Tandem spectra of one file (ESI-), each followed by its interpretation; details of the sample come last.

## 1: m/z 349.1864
strong (>30%): 59.0138 [C2H3O2-]
weak (<5%): 71.0139 [C3H3O2-] 105.0196 [C3H5O4-]
Interpretation: Likely formula C16H30O8 ([M-H]-, ion C16H29O8-). Likely class: Fatty Acyls. Confidence 0.97. Collision energy 27.5.

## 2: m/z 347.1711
strong (>30%): 59.0138 [C2H3O2-] 71.0138 [C3H3O2-] 85.0295 [C4H5O2-] 101.0244 [C4H5O3-] 347.1711 [C16H27O8- precursor]
medium (5-30%): 55.0187 [C3H3O-] 57.0345 [C3H5O-] 72.9931 [C2HO3-] 73.0294 [C3H5O2-] 83.0138 [C4H3O2-] 89.0243 [C3H5O3-] 99.0089 [C4H3O3-] 113.0245 [C5H5O3-] 161.0454 [C6H9O5-] 303.1808
weak (<5%): 87.0088 [C3H3O3-] 95.0138 [C5H3O2-] 119.0502 [C8H7O-]
Interpretation: The ion is C16H27O8-. Confidence 1.00. Collision energy 27.5.

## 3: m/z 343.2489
strong (>30%): 171.1027 [C9H15O3-] 343.2487 [C19H35O5- precursor]
medium (5-30%): 193.1234 225.1492 [C13H21O3-]
weak (<5%): 59.0137 [C2H3O2-] 69.0345 [C4H5O-] 99.0814 [C6H11O-] 121.1022 [C9H13-] 139.1129 [C9H15O-] 161.0241 172.1059 211.1345 [C12H19O3-] 243.1593 289.1805 293.2112
Interpretation: Likely formula C19H36O5 ([M-H]-, ion C19H35O5-). Likely class: Fatty Acyls. Confidence 0.98. Collision energy 27.5.
Structure candidates for C19H36O5 [M-H]-, most likely first: 9,13-dihydroxy-12-methoxyoctadec-10-enoic acid, CCCCCC(O)C(C=CC(O)CCCCCCCC(=O)O)OC, p=0.30 | 9,13-dihydroxy-10-methoxyoctadec-11-enoic acid, CCCCCC(O)C=CC(OC)C(O)CCCCCCCC(=O)O, p=0.05 | 12,13-dihydroxy-11-methoxy-9-octadecenoic acid, CCCCCC(O)C(O)C(C=CCCCCCCCC(=O)O)OC, p=0.04 | something else, p=0.61

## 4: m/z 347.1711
strong (>30%): 59.0138 [C2H3O2-]
medium (5-30%): 71.0138 [C3H3O2-] 135.0454 [C8H7O2-] 197.0455
weak (<5%): 72.9931 [C2HO3-] 101.0245 [C4H5O3-]
Interpretation: The ion is C16H27O8-. Confidence 1.00. Collision energy 27.5.

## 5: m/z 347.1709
strong (>30%): 59.0138 [C2H3O2-] 167.0350 [C8H7O4-]
medium (5-30%): 71.0138 [C3H3O2-] 101.0245 [C4H5O3-] 113.0247 [C5H5O3-] 123.0454 [C7H7O2-] 135.0453 [C8H7O2-] 149.0244 [C8H5O3-] 161.0458 [C6H9O5-]
weak (<5%): 73.0295 [C3H5O2-] 85.0295 [C4H5O2-] 143.1075 [C8H15O2-] 161.0249 [C9H5O3-] 305.1609 [C14H25O7- (C2H2O lost)]
Interpretation: Best ion formula, uncertain: C16H27O8-. Confidence 0.90. Collision energy 27.5.

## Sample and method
Organism listed for the study: Perilla frutescens
MS platform: Q Exactive
Data set: Reference metabolome of Perilla frutescens, several tissues, redundant spectra removed
